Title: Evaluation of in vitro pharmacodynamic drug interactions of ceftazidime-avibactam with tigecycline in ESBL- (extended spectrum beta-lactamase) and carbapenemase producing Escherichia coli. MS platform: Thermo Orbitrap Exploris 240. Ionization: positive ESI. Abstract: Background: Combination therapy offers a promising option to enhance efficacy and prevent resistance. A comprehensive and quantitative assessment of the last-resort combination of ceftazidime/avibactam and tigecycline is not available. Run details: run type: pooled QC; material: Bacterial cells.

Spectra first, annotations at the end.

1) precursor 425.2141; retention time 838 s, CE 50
60.0443 46 "C2H6NO+"
60.0556 99
70.0651 999 "C4H8N+"
86.0965 64 "C5H12N+"
95.0605 102 "C5H7N2+"
110.0711 615 "C5H8N3+"
112.0867 365 "C5H10N3+"
115.0865 53 "C5H11N2O+"
156.0768 339 "C6H10N3O2+"
157.1084 83 "C6H13N4O+"
175.1193 92 "C6H15N4O2+"
225.1706 223 "C11H21N4O+"
253.1667 68
262.1507 80 "C9H20N5O4+"
270.1934 54
271.1773 136
288.2036 354 "C12H26N5O3+"
408.2345 58
2) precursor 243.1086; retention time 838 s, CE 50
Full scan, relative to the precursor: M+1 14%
70.0653 242 "C4H8N+"
80.0061 154
84.0807 746 "C5H10N+"
86.0964 196 "C5H12N+"
98.0962 796 "C6H12N+"
110.0714 999 "C5H8N3+"
146.8630 161
156.0768 643 "C6H10N3O2+ (loss of C3H5NO2)"
196.8843 162
207.8944 162
3) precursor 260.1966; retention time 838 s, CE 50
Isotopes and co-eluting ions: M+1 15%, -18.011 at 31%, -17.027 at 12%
78.0290 44
84.0807 999 "C5H10N+"
86.0964 213 "C5H12N+"
129.1033 64
130.0871 121 "C6H12NO2+"
147.1129 116 "C6H15N2O2+"
4) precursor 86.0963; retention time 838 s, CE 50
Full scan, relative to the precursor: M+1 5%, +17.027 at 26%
41.0385 31 "C3H5+ (loss of C2H7N)"
43.0541 19 "C3H7+ (loss of C2H5N)"
44.0494 70 "C2H6N+ (loss of C3H6)"
58.0650 6 "C3H8N+ (loss of C2H4)"
69.0698 67 "C5H9+ (loss of NH3)"
86.0963 999 "C5H12N+ (precursor)"
5) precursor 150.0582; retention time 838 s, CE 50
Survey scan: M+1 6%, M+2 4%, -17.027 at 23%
56.0494 999 "C3H6N+ (loss of C2H6O2S)"
61.0106 772 "C2H5S+ (loss of C3H7NO2)"
74.0237 107 "C2H4NO2+ (loss of C3H8S)"
87.0264 141 "C4H7S+ (loss of CH5NO2)"
102.0550 110 "C4H8NO2+ (loss of CH4S)"
104.0526 343 "C4H10NS+ (loss of CH2O2)"
119.1217 49
133.0313 254 "C5H9O2S+ (loss of NH3)"
6) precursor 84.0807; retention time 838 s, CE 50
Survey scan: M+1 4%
42.0336 12 "C2H4N+ (loss of C3H6)"
55.0542 20 "C4H7+ (loss of CH3N)"
56.0494 187 "C3H6N+ (loss of C2H4)"
67.0541 13 "C5H7+ (loss of NH3)"
69.0574 7
82.0643 7
84.0807 999 "C5H10N+ (precursor)"
7) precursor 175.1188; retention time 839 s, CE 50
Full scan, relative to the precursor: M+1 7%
50.9637 27
60.0555 329
70.0650 999 "C4H8N+"
72.0806 78 "C4H10N+"
84.0810 48
112.0871 39 "C5H10N3+ (loss of CH5NO2)"
116.0705 156 "C5H10NO2+ (piece *CCCC(N)C(=O)O)"
130.0972 76 "C5H12N3O+ (loss of CH3NO)"
158.0923 35 "C6H12N3O2+ (loss of NH3)"
171.2130 26
175.1196 97 "C6H15N4O2+ (precursor)"
8) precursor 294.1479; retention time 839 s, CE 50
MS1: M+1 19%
56.0495 114 "C3H6N+"
72.0811 29
74.0601 60 "C3H8NO+"
84.0807 999 "C5H10N+"
86.0964 28
101.1077 35
129.1022 129 "C6H13N2O+"
130.0496 28
166.0541 40 "C5H12NO3S+"
185.0913 23
230.1507 42 "C10H20N3O3+ (loss of CH4OS)"
294.1506 34 "C11H24N3O4S+ (precursor)"
9) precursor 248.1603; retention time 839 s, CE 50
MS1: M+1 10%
56.0494 40 "C3H6N+"
74.0599 71
84.0807 999 "C5H10N+"
101.1072 28 "C5H13N2+"
129.1021 96 "C6H13N2O+"
130.0862 65 "C6H12NO2+"
147.1127 56 "C6H15N2O2+"
248.1608 21 "C10H22N3O4+ (precursor)"
10) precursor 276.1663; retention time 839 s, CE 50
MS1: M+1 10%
56.0494 27
60.0555 186
70.0650 999 "C4H8N+"
71.0491 34
74.0600 62 "C3H8NO+"
112.0869 99 "C5H10N3+"
115.0863 46 "C5H11N2O+"
116.0705 66 "C5H10NO2+"
158.0925 54 "C6H12N3O2+"
175.1190 160 "C6H15N4O2+"
217.1183 26 "C9H17N2O4+ (loss of CH5N3)"
232.1405 21
259.1397 81 "C10H19N4O4+ (loss of NH3)"
276.1667 167 "C10H22N5O4+ (precursor)"
11) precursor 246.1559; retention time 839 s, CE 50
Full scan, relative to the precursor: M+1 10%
60.0555 166
70.0650 999 "C4H8N+"
84.0807 51 "C5H10N+"
98.0601 28 "C5H8NO+"
112.0869 99 "C5H10N3+"
124.0758 28
158.0925 23 "C6H12N3O2+ (loss of C3H8N2O)"
170.0814 39
175.1191 94 "C6H15N4O2+ (loss of C3H5NO)"
186.1237 40 "C8H16N3O2+ (loss of CH4N2O)"
187.1076 57 "C8H15N2O3+ (loss of CH5N3)"
229.1297 81 "C9H17N4O3+ (loss of NH3)"
246.1561 147 "C9H20N5O3+ (precursor)"
12) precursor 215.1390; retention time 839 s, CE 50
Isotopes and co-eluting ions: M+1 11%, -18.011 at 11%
70.0650 999 "C4H8N+"
72.0809 30 "C4H10N+"
116.0706 32 "C5H10NO2+ (loss of C5H9NO)"

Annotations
1 (425.2141): Likely formula C18H28N6O6 ([M+H]+, ion C18H29N6O6+).
2 (243.1086): Ion formula C9H15N4O4+; adduct and structure open. Likely class: Carboxylic acids and derivatives. Estimated probability 0.99.
3 (260.1966): [M+H]+, C12H25N3O3, C(C)(C)CC(NC(=O)C(N)CCCCN)C(=O)O, H-Lys-Leu-OH [level 2] Ambiguous: Lysyl-Isoleucine (CCC(C)C(NC(=O)C(N)CCCCN)C(=O)O) fits too. (Organic acids and derivatives / Carboxylic acids and derivatives)
4 (86.0963): Ion formula C5H12N+; adduct and structure open. Estimated probability 1.00.
5 (150.0582): [M+H]+ of Methionine (C5H11NO2S); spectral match. CSCCC(N)C(=O)O. Compound class: Organic acids and derivatives / Carboxylic acids and derivatives.
6 (84.0807): Ion formula C5H10N+; adduct and structure open. Possibly formed in the source. Estimated probability 1.00.
7 (175.1188): [M+H]+, C6H14N4O2, N=C(N)NCCCC(N)C(=O)O, Arginine [level 2]. (Organic acids and derivatives / Carboxylic acids and derivatives) Possibly an in-source product of 10.
8 (294.1479): Likely formula C11H23N3O4S ([M+H]+, ion C11H24N3O4S+). Likely class: Carboxylic acids and derivatives. Estimated probability 0.98.
Possible structures for C11H23N3O4S [M+H]+ (probability): 25% 2-(2,6-diaminohexanoylamino)-4-methylsulfinylbutanoic acid, CS(=O)CCC(NC(=O)C(N)CCCCN)C(=O)O | 6% CS(=O)CCC(N)C(=O)NC(CCCCN)C(=O)O (in silico) | 69% other
9 (248.1603): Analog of Lysyl-serine (NCCCCC(N)C(=O)NC(CO)C(=O)O); mass difference +14.0157, +CH2. Ion C10H22N3O4+, neutral C10H21N3O4. Suggests one more CH2 (methylated form or homolog).
10 (276.1663): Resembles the [M+H]+ spectrum of Valylarginine (CC(C)C(N)C(=O)NC(CCCN=C(N)N)C(=O)O, m/z 274.1874); the precursor differs by +O -CH2. Formula C10H21N5O4, [M+H]+. The link is tentative.
11 (246.1559): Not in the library, but it fragments like 2-(2-amino-5-carbamimidamidopentanamido)-3-methylpentanoic acid (CCC(C)C(NC(=O)C(N)CCCN=C(N)N)C(=O)O) offset by -42.0470 = -C3H6. Ion C9H20N5O3+, neutral C9H19N5O3. The formula is firmer than the structure.
12 (215.1390): [M+H]+ of C10H18N2O3. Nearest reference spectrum H-Pro-Val-OH, CC(C)C(NC(=O)C1CCCN1)C(=O)O; the fit is partial, so an isomer is as likely. (Carboxylic acids and derivatives)
